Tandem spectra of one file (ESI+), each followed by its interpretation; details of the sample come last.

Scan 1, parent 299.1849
281.1743 : 100 "C16H25O4+ (H2O lost)"
93.0703 : 93 "C7H9+"
79.0548 : 74 "C6H7+"
91.0547 : 64 "C7H7+"
67.0550 : 57 "C5H7+"
147.1167 : 50 "C11H15+"
105.0701 : 50 "C8H9+"
81.0705 : 44 "C6H9+"
171.1167 : 38 "C13H15+"
207.1376 : 32 "C13H19O2+ (C3H8O3 lost)"
119.0856 : 32 "C9H11+"
95.0859 : 30 "C7H11+"
107.0859 : 23 "C8H11+"
55.0551 : 19 "C4H7+"
129.0700 : 19 "C10H9+"
95.0495 : 18 "C6H7O+"
145.1011 : 17 "C11H13+"
69.0706 : 17 "C5H9+"
ID: The ion is C16H27O5+. (p = 0.99). Collision energy 27.5.

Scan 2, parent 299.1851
81.0704 : 100 "C6H9+"
93.0703 : 90 "C7H9+"
281.1741 : 77 "C16H25O4+ (H2O lost)"
79.0548 : 65 "C6H7+"
105.0701 : 60 "C8H9+"
91.0547 : 59 "C7H7+"
67.0549 : 56 "C5H7+"
147.1166 : 53 "C11H15+"
281.2242 : 53
95.0859 : 51 "C7H11+"
171.1167 : 43 "C13H15+"
119.0856 : 41 "C9H11+"
145.1009 : 36 "C11H13+"
107.0857 : 35 "C8H11+"
157.1011 : 32 "C12H13+"
133.1012 : 27 "C10H13+"
207.1375 : 26 "C13H19O2+ (C3H8O3 lost)"
109.1014 : 26 "C8H13+"
ID: The ion is C16H27O5+. (p = 0.99). Collision energy 27.5.

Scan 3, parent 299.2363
281.2260 : 100 "C21H29+ (H2O lost)"
299.2359 : 97 "precursor"
81.0704 : 60 "C6H9+"
133.1011 : 43 "C10H13+"
145.1010 : 38 "C11H13+"
105.0702 : 36 "C8H9+"
95.0859 : 36 "C7H11+"
159.1166 : 35 "C12H15+"
93.0703 : 31 "C7H9+"
157.1009 : 30 "C12H13+"
107.0857 : 30 "C8H11+"
109.1014 : 28 "C8H13+"
119.0856 : 27 "C9H11+"
131.0855 : 26 "C10H11+"
147.1165 : 24 "C11H15+"
171.1166 : 24 "C13H15+"
91.0547 : 22 "C7H7+"
67.0549 : 21 "C5H7+"
ID: The ion is C21H31O+. (p = 1.00). Collision energy 27.5.

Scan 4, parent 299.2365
81.0705 : 100 "C6H9+"
281.2257 : 77 "C21H29+ (H2O lost)"
299.2360 : 67 "precursor"
93.0703 : 40 "C7H9+"
105.0702 : 33 "C8H9+"
95.0859 : 33 "C7H11+"
157.1011 : 32 "C12H13+"
67.0550 : 29 "C5H7+"
145.1011 : 28 "C11H13+"
79.0548 : 28 "C6H7+"
91.0547 : 27 "C7H7+"
159.1167 : 26 "C12H15+"
147.1167 : 25 "C11H15+"
107.0858 : 24 "C8H11+"
119.0856 : 23 "C9H11+"
133.1011 : 20 "C10H13+"
281.1764 : 19
131.0856 : 19 "C10H11+"
ID: The ion is C21H31O+. (p = 1.00). Collision energy 27.5.

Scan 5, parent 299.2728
299.2726 : 100 "precursor"
95.0860 : 49 "C7H11+"
109.1014 : 26 "C8H13+"
81.0705 : 23 "C6H9+"
107.0858 : 20 "C8H11+"
121.1012 : 18 "C9H13+"
147.1167 : 17 "C11H15+"
67.0549 : 17 "C5H7+"
161.1323 : 17 "C12H17+"
69.0705 : 16 "C5H9+"
119.0856 : 16 "C9H11+"
93.0703 : 15 "C7H9+"
105.0701 : 15 "C8H9+"
189.1636 : 14 "C14H21+"
133.1011 : 14 "C10H13+"
203.1795 : 13 "C15H23+ (C7H12 lost)"
123.1169 : 12 "C9H15+"
149.1324 : 10 "C11H17+"
ID: The ion is C22H35+. (p = 0.98). Collision energy 27.5.

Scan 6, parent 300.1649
121.0860 : 100 "C5H13O3+"
59.0499 : 49 "C3H7O+"
89.0602 : 21 "C4H9O2+"
103.0757 : 15 "C5H11O2+"
85.0289 : 14 "C4H5O2+"
138.0913 : 8
121.0659 : 5
97.0288 : 5 "C5H5O2+"
ID: Likely formula C11H22O8 ([M+NH4]+, ion C11H26NO8+). (p = 0.97). Collision energy 27.5.
Structure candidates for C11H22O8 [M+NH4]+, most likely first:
  COCCOCCOC1OC(CO)C(O)C(O)C1O (in silico): 0.18
  something else: 0.82

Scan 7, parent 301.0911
139.0388 : 100 "C7H7O3+"
95.0496 : 40
121.0285 : 26 "C7H5O2+"
85.0289 : 11 "C4H5O2+"
140.0337 : 5
ID: Level 3: related to the [M+H]+ ion of 2-methyl-3-[(2S,3R,4S,5S,6R)-3,4,5-trihydroxy-6-(hydroxymethyl)oxan-2-yl]oxypyran-4-one, Cc1occc(=O)c1OC1OC(CO)C(O)C(O)C1O, with +C (+12.0000 Da). That gives C13H16O8 ([M+H]+). The link is tentative. Collision energy 27.5.

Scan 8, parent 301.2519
283.2415 : 100 "C21H31+ (H2O lost)"
301.2521 : 68 "precursor"
133.1011 : 54 "C10H13+"
81.0704 : 51 "C6H9+"
95.0859 : 44 "C7H11+"
161.1322 : 41 "C12H17+"
159.1166 : 40 "C12H15+"
147.1166 : 40 "C11H15+"
105.0701 : 38 "C8H9+"
109.1014 : 36 "C8H13+"
93.0702 : 33 "C7H9+"
135.1167 : 29 "C10H15+"
107.0858 : 29 "C8H11+"
119.0855 : 26 "C9H11+"
149.1323 : 26 "C11H17+"
121.1011 : 23 "C9H13+"
173.1323 : 22 "C13H17+"
165.1272 : 22
ID: Level 3: related to the [M+H-H2O]+ ion of 22R-hydroxycholesterol (LMST01010086), CC(C)CCC(O)C(C)C1CCC2C3CC=C4CC(O)CCC4(C)C3CCC12C, with -C6H12 (-84.0939 Da). Ion formula C21H33O+. Treat the relationship as a lead only. Collision energy 27.5.

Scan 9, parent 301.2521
95.0859 : 100 "C7H11+"
301.2515 : 72 "precursor"
283.2416 : 60 "C21H31+ (H2O lost)"
81.0704 : 50 "C6H9+"
107.0857 : 41 "C8H11+"
189.1635 : 41 "C14H21+"
93.0703 : 40 "C7H9+"
119.0856 : 37 "C9H11+"
121.1012 : 32 "C9H13+"
67.0549 : 31 "C5H7+"
133.1011 : 31 "C10H13+"
105.0701 : 29 "C8H9+"
135.1167 : 26 "C10H15+"
147.1167 : 23 "C11H15+"
175.1481 : 22 "C13H19+"
145.1009 : 22 "C11H13+"
91.0546 : 21 "C7H7+"
109.1013 : 20 "C8H13+"
ID: The ion is C21H33O+. (p = 1.00). Collision energy 27.5.

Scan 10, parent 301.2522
95.0860 : 100 "C7H11+"
301.2516 : 96 "precursor"
283.2416 : 71 "C21H31+ (H2O lost)"
81.0705 : 59 "C6H9+"
189.1636 : 52 "C14H21+"
107.0858 : 44 "C8H11+"
93.0703 : 42 "C7H9+"
133.1011 : 40 "C10H13+"
105.0702 : 39 "C8H9+"
119.0857 : 39 "C9H11+"
121.1013 : 34 "C9H13+"
67.0550 : 30 "C5H7+"
135.1169 : 27 "C10H15+"
175.1481 : 27 "C13H19+"
147.1167 : 27 "C11H15+"
109.1014 : 26 "C8H13+"
145.1011 : 25 "C11H13+"
79.0548 : 23 "C6H7+"
ID: The ion is C21H33O+. (p = 1.00). Collision energy 27.5.

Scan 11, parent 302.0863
140.0339 : 100 "C6H6NO3+"
85.0289 : 11 "C4H5O2+"
69.0341 : 5 "C4H5O+"
302.0864 : 5 "precursor"
140.0815 : 5
ID: Likely formula C12H15NO8 ([M+H]+, ion C12H16NO8+). (p = 0.97). Collision energy 27.5.
Structure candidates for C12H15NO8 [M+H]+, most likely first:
  O=C(O)c1cn(C2OC(CO)C(O)C(O)C2O)ccc1=O (in silico): 0.10
  O=C(O)c1cnccc1OC1OC(CO)C(O)C(O)C1O: 0.07
  something else: 0.83

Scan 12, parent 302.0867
140.0341 : 100 "C6H6NO3+"
85.0289 : 8 "C4H5O2+"
ID: The ion is C12H16NO8+. (p = 1.00). Collision energy 27.5.

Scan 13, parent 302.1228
182.0810 : 100 "C9H12NO3+"
85.0289 : 81 "C4H5O2+"
140.0704 : 45 "C7H10NO2+"
97.0288 : 41 "C5H5O2+"
206.0809 : 40 "C11H12NO3+ (C2H8O4 lost)"
164.0704 : 21 "C9H10NO2+"
127.0389 : 20 "C6H7O3+"
152.0704 : 20 "C8H10NO2+"
178.0860 : 17 "C10H12NO2+"
136.0757 : 17 "C8H10NO+"
145.0493 : 15 "C6H9O4+"
108.0809 : 13 "C7H10N+"
69.0342 : 11 "C4H5O+"
109.0285 : 11 "C6H5O2+"
248.0917 : 11 "C13H14NO4+ (3 H2O lost)"
103.0395 : 8 "C4H7O3+"
81.0340 : 7 "C5H5O+"
81.0704 : 7 "C6H9+"
ID: The ion is C13H20NO7+. (p = 0.99). Collision energy 27.5.

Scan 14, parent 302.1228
140.0704 : 100 "C7H10NO2+"
182.0810 : 53 "C9H12NO3+"
95.0495 : 39 "C6H7O+"
85.0289 : 30 "C4H5O2+"
112.0758 : 29 "C6H10NO+"
97.0287 : 26 "C5H5O2+"
67.0549 : 19 "C5H7+"
69.0342 : 13 "C4H5O+"
206.0809 : 12 "C11H12NO3+ (C2H8O4 lost)"
69.0705 : 12 "C5H9+"
248.0914 : 7 "C13H14NO4+ (3 H2O lost)"
127.0390 : 7 "C6H7O3+"
109.0285 : 6 "C6H5O2+"
154.0860 : 5 "C8H12NO2+"
145.0496 : 4 "C6H9O4+"
ID: The ion is C13H20NO7+. (p = 1.00). Collision energy 27.5.

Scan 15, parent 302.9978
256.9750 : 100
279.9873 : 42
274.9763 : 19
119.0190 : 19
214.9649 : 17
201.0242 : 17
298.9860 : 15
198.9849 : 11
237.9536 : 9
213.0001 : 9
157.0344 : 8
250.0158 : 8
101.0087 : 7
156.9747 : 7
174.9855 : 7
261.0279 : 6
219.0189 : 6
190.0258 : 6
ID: Unassigned. Collision energy 27.5.

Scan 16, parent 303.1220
137.0595 : 100 "C8H9O2+"
122.0364 : 7
107.0493 : 5 "C7H7O+"
ID: Likely formula C17H18O5 ([M+H]+, ion C17H19O5+). (p = 0.95). Collision energy 27.5.

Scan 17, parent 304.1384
142.0860 : 100 "C7H12NO2+"
184.0966 : 63 "C9H14NO3+"
85.0289 : 55 "C4H5O2+"
97.0287 : 34 "C5H5O2+"
69.0705 : 29 "C5H9+"
71.0862 : 18 "C5H11+"
114.0915 : 17 "C6H12NO+"
208.0966 : 15 "C11H14NO3+ (C2H8O4 lost)"
69.0341 : 12 "C4H5O+"
127.0389 : 10 "C6H7O3+"
250.1069 : 9 "C13H16NO4+ (3 H2O lost)"
109.0285 : 9 "C6H5O2+"
145.0494 : 8 "C6H9O4+"
60.0451 : 7 "C2H6NO+"
81.0340 : 6 "C5H5O+"
103.0394 : 5 "C4H7O3+"
304.1389 : 5 "precursor"
97.0650 : 4 "C6H9O+"
ID: The ion is C13H22NO7+. (p = 0.98). Collision energy 27.5.

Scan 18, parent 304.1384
107.0494 : 100 "C7H7O+"
137.0597 : 4 "C8H9O2+"
ID: The ion is C13H22NO7+. Class: Organooxygen compounds. (p = 1.00). Collision energy 27.5.

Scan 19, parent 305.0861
125.0234 : 100 "C6H5O3+"
143.0338 : 89 "C6H7O4+"
97.0288 : 28 "C5H5O2+"
85.0289 : 17 "C4H5O2+"
161.0295 : 11
119.0190 : 9
69.0342 : 7 "C4H5O+"
173.0295 : 5 "C3H9O8+"
127.0390 : 5 "C6H7O3+"
131.0188 : 5
221.0500 : 5
121.0284 : 4 "C7H5O2+"
203.0401 : 4 "C4H11O9+"
ID: Likely formula C12H16O9 ([M+H]+, ion C12H17O9+). (p = 0.96). Collision energy 27.5.

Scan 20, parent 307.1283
307.1283 : 100 "precursor"
289.1176 : 14 "C15H17N2O4+ (H2O lost)"
178.0862 : 12 "C10H12NO2+"
265.1181 : 11 "C13H17N2O4+ (C2H2O lost)"
247.1076 : 10 "C13H15N2O3+ (C2H4O2 lost)"
229.0971 : 5 "C13H13N2O2+ (C2H6O3 lost)"
202.0861 : 5 "C12H12NO2+"
219.1124 : 5 "C12H15N2O2+ (C3H4O3 lost)"
244.0970 : 3 "C14H14NO3+ (CH5NO2 lost)"
230.0805 : 3 "C13H12NO3+ (C2H7NO2 lost)"
205.0973 : 3 "C11H13N2O2+"
216.1022 : 3 "C13H14NO2+ (C2H5NO3 lost)"
188.0709 : 3 "C11H10NO2+"
168.0653 : 2 "C8H10NO3+"
201.1022 : 2 "C12H13N2O+"
122.0599 : 2 "C7H8NO+"
174.0911 : 2 "C11H12NO+"
206.0813 : 2 "C11H12NO3+"
ID: The ion is C15H19N2O5+. (p = 0.98). Collision energy 27.5.

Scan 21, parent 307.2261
275.2001 : 100 "C18H27O2+ (CH4O lost)"
81.0704 : 85 "C6H9+"
67.0549 : 64 "C5H7+"
95.0859 : 51 "C7H11+"
307.2279 : 50 "precursor"
119.0855 : 49 "C9H11+"
105.0701 : 48 "C8H9+"
91.0546 : 45 "C7H7+"
93.0702 : 43 "C7H9+"
69.0705 : 43 "C5H9+"
79.0548 : 40 "C6H7+"
95.0495 : 38 "C6H7O+"
107.0857 : 30 "C8H11+"
133.1011 : 30 "C10H13+"
109.1014 : 27 "C8H13+"
147.1167 : 27 "C11H15+"
55.0550 : 25 "C4H7+"
145.1012 : 21 "C11H13+"
ID: The ion is C19H31O3+. (p = 1.00). Collision energy 27.5.

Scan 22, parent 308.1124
146.0599 : 100 "C9H8NO+"
308.1124 : 5 "precursor"
ID: The ion is C15H18NO6+. (p = 1.00). Collision energy 27.5.

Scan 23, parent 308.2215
137.0595 : 100 "C8H9O2+"
122.0363 : 5
ID: [M+H]+, C18H29NO3, C(=O)(CCCCCCC(C)C)NCc1ccc(O)c(OC)c1, Dihydrocapsaicin [level 2] Ambiguous: n-vanillyldecanamide (CCCCCCCCCC(=O)NCc1ccc(O)c(OC)c1) fits too. Collision energy 27.5.

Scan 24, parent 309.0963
147.0438 : 100 "C9H7O2+"
119.0492 : 13 "C8H7O+"
109.1014 : 5 "C8H13+"
137.0959 : 5 "C9H13O+"
ID: The ion is C15H17O7+. Class: Cinnamic acids and derivatives. (p = 1.00). Collision energy 27.5.

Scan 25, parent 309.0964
147.0439 : 100 "C9H7O2+"
119.0493 : 14 "C8H7O+"
ID: The ion is C15H17O7+. (p = 1.00). Collision energy 27.5.

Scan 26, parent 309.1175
147.0439 : 100 "C9H7O2+"
85.0289 : 32 "C4H5O2+"
119.0493 : 20 "C8H7O+"
81.0340 : 11 "C5H5O+"
71.0498 : 9 "C4H7O+"
81.0704 : 8 "C6H9+"
91.0547 : 8 "C7H7+"
109.1015 : 8 "C8H13+"
129.0547 : 8 "C6H9O3+"
291.0857 : 8
137.0959 : 8 "C9H13O+"
109.0286 : 7 "C6H5O2+"
177.0545 : 5 "C10H9O3+"
67.0549 : 5 "C5H7+"
95.0859 : 5 "C7H11+"
165.0908 : 5 "C10H13O2+"
147.0644 : 5 "C6H11O4+"
163.0387 : 5 "C9H7O3+"
ID: The ion is C12H21O9+. (p = 0.99). Collision energy 27.5.

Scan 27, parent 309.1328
147.0439 : 100 "C9H7O2+"
309.1328 : 31 "precursor"
119.0493 : 20 "C8H7O+"
137.0960 : 17 "C9H13O+"
109.0287 : 15 "C6H5O2+"
109.1014 : 15 "C8H13+"
81.0341 : 13 "C5H5O+"
165.0910 : 12 "C10H13O2+"
67.0550 : 9 "C5H7+"
81.0705 : 9 "C6H9+"
91.0547 : 7 "C7H7+"
291.0867 : 5
135.0804 : 5 "C9H11O+"
127.0390 : 5 "C6H7O3+"
69.0342 : 4 "C4H5O+"
ID: Best ion formula, uncertain: C16H21O6+. (p = 0.76). Collision energy 27.5.

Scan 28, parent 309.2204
121.1012 : 100 "C9H13+"
309.2199 : 81 "precursor"
105.0701 : 80 "C8H9+"
93.0703 : 79 "C7H9+"
119.0856 : 74 "C9H11+"
145.1010 : 56 "C11H13+"
95.0495 : 54 "C6H7O+"
81.0704 : 52 "C6H9+"
95.0858 : 49 "C7H11+"
107.0857 : 47 "C8H11+"
133.1010 : 47 "C10H13+"
91.0546 : 47 "C7H7+"
159.1165 : 44 "C12H15+"
131.0855 : 42 "C10H11+"
157.1010 : 41 "C12H13+"
143.0853 : 35 "C11H11+"
79.0547 : 34 "C6H7+"
67.0549 : 33 "C5H7+"
ID: The ion is C22H29O+. (p = 0.97). Collision energy 27.5.
Structure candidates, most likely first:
  CC(C=CC=C(C)C=CC1C(C)=CC(O)CC1(C)C)=CC=CC=O as [M+H-H2O]+: 0.19
  CC(C=CC=C(C)C=CC=CC1=C(C)C=CCC1(C)C)=CC=O as [M+H]+: 0.11
  2,6,11,15-tetramethyloctadeca-2,4,6,8,10,12,14,16-octaenal, CC=CC(C)=CC=CC(C)=CC=CC=C(C)C=CC=C(C)C=O as [M+H]+: 0.04
  something else: 0.66

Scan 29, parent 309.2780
81.0704 : 100 "C6H9+"
69.0706 : 86 "C5H9+"
309.2781 : 72 "precursor"
95.0859 : 71 "C7H11+"
147.0439 : 66
111.0807 : 60 "C7H11O+"
109.1014 : 59 "C8H13+"
67.0549 : 45 "C5H7+"
107.0858 : 36 "C8H11+"
123.1169 : 35 "C9H15+"
93.0703 : 33 "C7H9+"
85.0653 : 30 "C5H9O+"
137.0959 : 28 "C9H13O+"
109.0286 : 26
55.0550 : 26 "C4H7+"
149.1323 : 24 "C11H17+"
81.0341 : 23 "C5H5O+"
165.0910 : 23
ID: The ion is C20H37O2+. (p = 1.00). Collision energy 27.5.
